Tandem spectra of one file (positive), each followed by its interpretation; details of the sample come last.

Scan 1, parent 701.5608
strong (>20%):
184.0737 [C5H15NO4P+]
weak (<20%):
86.0966 [C5H12N+] / 124.9999 [C2H6O4P+]
ID: SM 34:2;O2, C39H77N2O6P, [M+H]+; sphingomyelin by its class-specific fragments. Observed at 11.8 min.

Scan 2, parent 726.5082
strong (>20%):
597.4887 [C39H65O4+ loss of CH8NO4P] / 81.0702 [C6H9+] / 95.0858 [C7H11+] / 93.0701 [C7H9+]
weak (<20%):
107.0857 [C8H11+] / 121.1011 / 79.0545 [C6H7+] / 105.0701 [C8H9+] / 91.0544 [C7H7+] / 113.0003 [CH6O4P+] / 109.1015 [C8H13+] / 169.0261 [C4H10O5P+] / 161.1336 [C12H17+] / 135.1167 [C10H15+] / 147.1183 / 145.1012 [C11H13+] / 117.0697 [C9H9+] / 119.0862 [C9H11+] / 131.0709 [C6H11O3+] / 312.0031 / 173.9098 / 75.9683
ID: Ion C40H73NO8P+, likely [M+NH4]+ of C40H69O8P; structure open. Class: Glycerophospholipids. Confidence 0.96. Observed at 11.8 min.
Chance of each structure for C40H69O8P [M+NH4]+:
CCC=CCC=CCC=CCCCCCCCC(=O)OC(COC(=O)CCCCCCCC=CCC=CCCCCC)COP(=O)(O)OC 0.30
CCC=CCC=CCC=CCCCCCCCCCC(=O)OC(COC(=O)CCCCCCCC=CCC=CCCC)COP(=O)(O)OC 0.04
something else 0.66

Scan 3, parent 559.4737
strong (>20%):
95.0857 [C7H11+] / 81.0702 [C6H9+] / 121.1013 / 93.0701 [C7H9+] / 109.1013 [C8H13+] / 83.0858 [C6H11+] / 135.1169 [C10H15+] / 107.0858 [C8H11+] / 265.2531 [C18H33O+] / 119.0855 [C9H11+] / 277.2173 [C18H29O2+] / 123.1170 [C9H15+] / 79.0545 [C6H7+] / 97.1015 [C7H13+] / 91.0548 [C7H7+] / 157.1023 [C12H13+] / 111.0808 [C7H11O+] / 131.0855 [C10H11+] / 147.1171 [C11H15+] / 133.1016 [C10H13+] / 151.1125 [C10H15O+] / 105.0704 [C8H9+]
ID: The ion is C36H63O4+. Confidence 0.98. Observed at 11.9 min.

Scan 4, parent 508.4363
strong (>20%):
463.3788 [C29H51O4+ loss of C2H7N] / 139.0755 [C8H11O2+] / 445.3689 [C29H49O3+ loss of C2H9NO] / 127.0756 [C7H11O2+]
weak (<20%):
71.0859 [C5H11+] / 85.1013 [C6H13+] / 417.3741 [C28H49O2+ loss of C3H9NO2] / 81.0701 [C6H9+] / 95.0858 [C7H11+] / 83.0858 [C6H11+] / 347.3315 [C24H43O+ loss of C7H15NO3] / 177.0913 [C11H13O2+] / 319.2996 [C22H39O+ loss of C9H19NO3] / 125.0598 [C7H9O2+] / 89.0600 / 97.1013 [C7H13+] / 109.0651 [C7H9O+] / 123.0804 [C8H11O+] / 109.1010 [C8H13+] / 111.1170 [C8H15+] / 151.0756 [C9H11O2+] / 373.3094
ID: Best ion formula, uncertain: C31H58NO4+. Confidence 0.83. Observed at 12.0 min.

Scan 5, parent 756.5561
strong (>20%):
184.0735 [C5H15NO4P+]
weak (<20%):
86.0965 [C5H12N+] / 125.0002 [C2H6O4P+] / 756.5598 [C42H79NO8P+ precursor]
ID: Fragments are those of a phosphatidylcholine. Mass fits PC 34:3, C42H78NO8P, as [M+H]+. Observed at 12.0 min.

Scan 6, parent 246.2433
strong (>20%):
246.2430 [C14H32NO2+ precursor]
weak (<20%):
88.0758 / 106.0862 / 70.0655 / 228.2329 [C14H30NO+ loss of H2O] / 102.0913
ID: The ion is C14H32NO2+. Confidence 1.00. Observed at 12.1 min.

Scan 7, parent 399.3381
strong (>20%):
187.1232 [C12H15N2+] / 399.3383 [C26H43N2O+ precursor] / 381.3270 [C26H41N2+ loss of H2O]
weak (<20%):
186.1151 [C12H14N2+•] / 185.1073 [C12H13N2+] / 174.1161 / 221.8279 / 100.0917
ID: Best ion formula, uncertain: C26H43N2O+. Confidence 0.61. Observed at 12.1 min.

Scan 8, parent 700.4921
strong (>20%):
571.4716 [C37H63O4+ loss of CH8NO4P]
weak (<20%):
83.0858 [C6H11+] / 95.0856 [C7H11+] / 93.0700 [C7H9+] / 81.0702 [C6H9+] / 79.0545 [C6H7+] / 97.1012 [C7H13+] / 169.0258 [C4H10O5P+] / 105.0004 / 107.0857 [C8H11+] / 71.0859 [C5H11+] / 91.0542 [C7H7+] / 105.0701 [C8H9+] / 163.1494 / 112.9999 [CH6O4P+] / 135.1169 [C10H15+] / 83.9407 / 317.2496 / 652.9464 / 538.0613 / 226.1085 [C11H16NO4+] / 121.1012 / 184.8672 / 185.1303 / 350.2426 / 111.1169 [C8H15+] / 408.1089 / 226.0848 [C7H17NO5P+]
ID: Ion C38H71NO8P+, likely [M+NH4]+ of C38H67O8P; structure open. Confidence 0.90. Observed at 12.4 min.
Chance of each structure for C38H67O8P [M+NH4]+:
CCC=CCC=CCC=CCCCCCCCC(=O)OC(COC(=O)CCCCCCCC=CCCCCCC)COP(=O)(O)OC 0.28
CCC=CCC=CCC=CCCCCCC(=O)OC(COC(=O)CCCCCCCC=CCCCCCCCC)COP(=O)(O)OC 0.22
CCC=CCC=CCC=CCCCCCCCCCC(=O)OC(COC(=O)CCCCCCCC=CCCCC)COP(=O)(O)OC 0.06
something else 0.44

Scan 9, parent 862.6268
strong (>20%):
264.2690 [C18H34N+] / 520.5087 [C34H66NO2+]
weak (<20%):
252.2692 [C17H34N+] / 82.0655 [C5H8N+] / 282.2795 [C18H36NO+] / 502.4986 [C34H64NO+]
ID: Ion C46H88NO13+, likely [M+H]+ of C46H87NO13; structure open. Class: Sphingolipids. Confidence 0.98. Observed at 12.4 min.

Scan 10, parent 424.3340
strong (>20%):
165.0913 [C10H13O2+] / 424.3335 [C29H44O2+ precursor] / 203.1066 [C13H15O2+] / 164.0836 [C10H12O2+•] / 81.0703 [C6H9+]
weak (<20%):
205.1224 [C13H17O2+] / 95.0856 [C7H11+] / 109.1014 [C8H13+] / 136.0884 / 107.0860 [C8H11+] / 284.8124 / 220.1464 / 121.1008 / 137.0963 [C9H13O+] / 119.0858 [C9H11+] / 166.0958 / 135.1178 [C10H15+] / 121.0654 [C8H9O+]
ID: Precursor ion composition C29H44O2+; no structure assigned. Observed at 12.5 min.

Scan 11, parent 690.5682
strong (>20%):
355.2635 [C24H35O2+] / 309.2575 [C23H33+] / 337.2517
weak (<20%):
145.1016 [C11H13+] / 373.2742 [C24H37O3+] / 149.1326 [C11H17+] / 81.0702 [C6H9+] / 227.1437 [C16H19O+] / 107.0857 [C8H11+] / 147.1170 [C11H15+] / 245.1536 [C16H21O2+] / 199.1489 [C15H19+] / 95.0856 [C7H11+] / 125.0963 [C8H13O+] / 135.0808 [C9H11O+] / 213.1646 [C16H21+] / 215.1802 [C16H23+] / 121.1012 / 509.3660 / 161.1324 [C12H17+] / 217.0558 / 295.2420 [C22H31+] / 497.3545 / 119.0857 [C9H11+]
ID: Ion C42H76NO6+, likely [M+NH4]+ of C42H72O6; structure open. Confidence 0.79. Observed at 12.5 min.
Chance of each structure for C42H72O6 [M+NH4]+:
CCCCCCCCC=CCCCCCCCC(=O)OC1CCC2(C)C(C1)CC(O)C1C2CC(O)C2(C)C(C(C)CCC(=O)O)CCC12 0.12
CCCCCCC(O)CCCCCCCCCCC(=O)OC1CCC2(C)C(CCC3C2CC(=O)C2(C)C(C(C)CCC(=O)O)CCC32)C1 (in silico) 0.05
something else 0.83

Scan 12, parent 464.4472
strong (>20%):
264.2689 [C18H34N+] / 236.2376 [C16H30N+]
weak (<20%):
208.2065 [C14H26N+] / 82.0654 [C5H8N+] / 252.2696 [C17H34N+] / 282.2788 [C18H36NO+ loss of C12H22O] / 95.0856 [C7H11+] / 464.4461 [C30H58NO2+ precursor] / 81.0701 [C6H9+]
ID: Lipid: Cer 18:1;O2/12:0 (C30H59NO3, [M+H-H2O]+). Observed at 12.7 min.

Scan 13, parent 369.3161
strong (>20%):
97.1013 [C7H13+] / 97.0649 [C6H9O+] / 109.0648 [C7H9O+] / 369.3157 [C26H41O+ precursor]
weak (<20%):
81.0702 [C6H9+] / 95.0858 [C7H11+] / 271.2086 / 109.1009 [C8H13+] / 152.1876 / 334.0117
ID: The ion is C26H41O+. Class: Steroids and steroid derivatives. Confidence 1.00. Observed at 12.7 min.

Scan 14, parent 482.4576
strong (>20%):
264.2690 [C18H34N+] / 208.2064 [C14H26N+]
weak (<20%):
82.0652 [C5H8N+] / 282.2801 [C18H36NO+] / 252.2693 [C17H34N+] / 168.8668 / 175.8858 / 115.0012 / 95.0858 [C7H11+] / 123.1210
ID: Level 3: Cer 30:1;O2 | C30H59NO3 | [M+H]+. Sum composition; the individual chains are not resolved. Observed at 12.7 min.

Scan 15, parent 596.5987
strong (>20%):
596.5972 [C38H78NO3+ precursor] / 312.3260 [C20H42NO+] / 311.2947 [C20H39O2+]
weak (<20%):
283.2639 [C18H35O2+] / 340.3576 [C22H46NO+] / 70.0656 / 102.0913 / 88.0758 / 485.9177 / 146.9573
ID: The ion is C38H78NO3+. Confidence 1.00. Observed at 12.8 min.

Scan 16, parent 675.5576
strong (>20%):
357.2792 [C24H37O2+] / 310.3106
weak (<20%):
81.0701 [C6H9+] / 339.2686 [C24H35O+] / 283.2636 [C18H35O2+] / 95.0856 [C7H11+] / 135.1168 [C10H15+] / 109.1012 [C8H13+] / 149.1326 [C11H17+] / 121.1013 / 147.1171 [C11H15+] / 215.1797 [C16H23+] / 107.0855 [C8H11+] / 93.0700 [C7H9+] / 265.2525 [C18H33O+] / 161.1325 [C12H17+] / 321.2582 [C24H33+] / 133.1014 [C10H13+] / 119.0858 [C9H11+] / 163.1484 [C12H19+] / 247.2415 [C18H31+] / 83.0857 [C6H11+] / 243.2110 [C18H27+] / 175.1484 [C13H19+] / 247.1695 [C16H23O2+] / 195.1381 [C12H19O2+] / 201.1637 [C15H21+] / 261.1850 [C17H25O2+] / 105.0701 [C8H9+] / 311.2733 [C23H35+] / 159.1166 [C12H15+] / 275.2007 [C18H27O2+] / 189.1637 [C14H21+] / 235.1698 [C15H23O2+] / 229.1957 [C17H25+]
ID: The ion is C42H75O6+. Class: Steroids and steroid derivatives. Confidence 0.90. Observed at 13.0 min.

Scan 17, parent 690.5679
strong (>20%):
299.2582 [C18H35O3+] / 357.2791 [C24H37O2+]
weak (<20%):
81.0702 [C6H9+] / 95.0856 [C7H11+] / 109.1012 [C8H13+] / 147.1170 [C11H15+] / 83.0857 [C6H11+] / 339.2698 [C24H35O+] / 161.1324 [C12H17+] / 107.0856 [C8H11+] / 123.1169 [C9H15+] / 263.2365 [C18H31O+] / 121.1012 / 133.1008 [C10H13+] / 141.1272 [C9H17O+] / 71.0859 [C5H11+] / 149.1327 [C11H17+] / 97.1012 [C7H13+] / 135.1169 [C10H15+] / 245.2264 [C18H29+] / 281.2474 [C18H33O2+] / 215.1798 [C16H23+] / 111.1168 [C8H15+] / 105.0700 [C8H9+] / 119.0857 [C9H11+] / 163.1479 [C12H19+] / 311.2739 [C23H35+] / 261.1848 [C17H25O2+] / 247.1698 [C16H23O2+] / 175.1487 [C13H19+] / 93.0699 [C7H9+] / 221.1525 / 321.2563
ID: Ion C42H76NO6+, likely [M+NH4]+ of C42H72O6; structure open. Confidence 0.75. Observed at 13.1 min.

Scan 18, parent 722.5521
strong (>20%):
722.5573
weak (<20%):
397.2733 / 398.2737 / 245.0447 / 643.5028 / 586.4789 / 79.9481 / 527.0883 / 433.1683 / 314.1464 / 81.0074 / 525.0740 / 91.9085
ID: Unassigned. Observed at 13.1 min.

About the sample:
Listed for the study as a whole: Homo sapiens, Solanum lycopersicum
Acquired on: Q Exactive
Preparation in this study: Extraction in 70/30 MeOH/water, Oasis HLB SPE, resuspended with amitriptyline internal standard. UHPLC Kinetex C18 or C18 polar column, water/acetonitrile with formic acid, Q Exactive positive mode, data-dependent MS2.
Sample metadata: material: mixture of extracts; extract: 70/30 methanol/water, SPE; method: C18-RTshift chromatography, positive mode, Q Exactive; group: mixture percent fecal 1_fecal 2_tomato_serum: 0_50_0_50
Title: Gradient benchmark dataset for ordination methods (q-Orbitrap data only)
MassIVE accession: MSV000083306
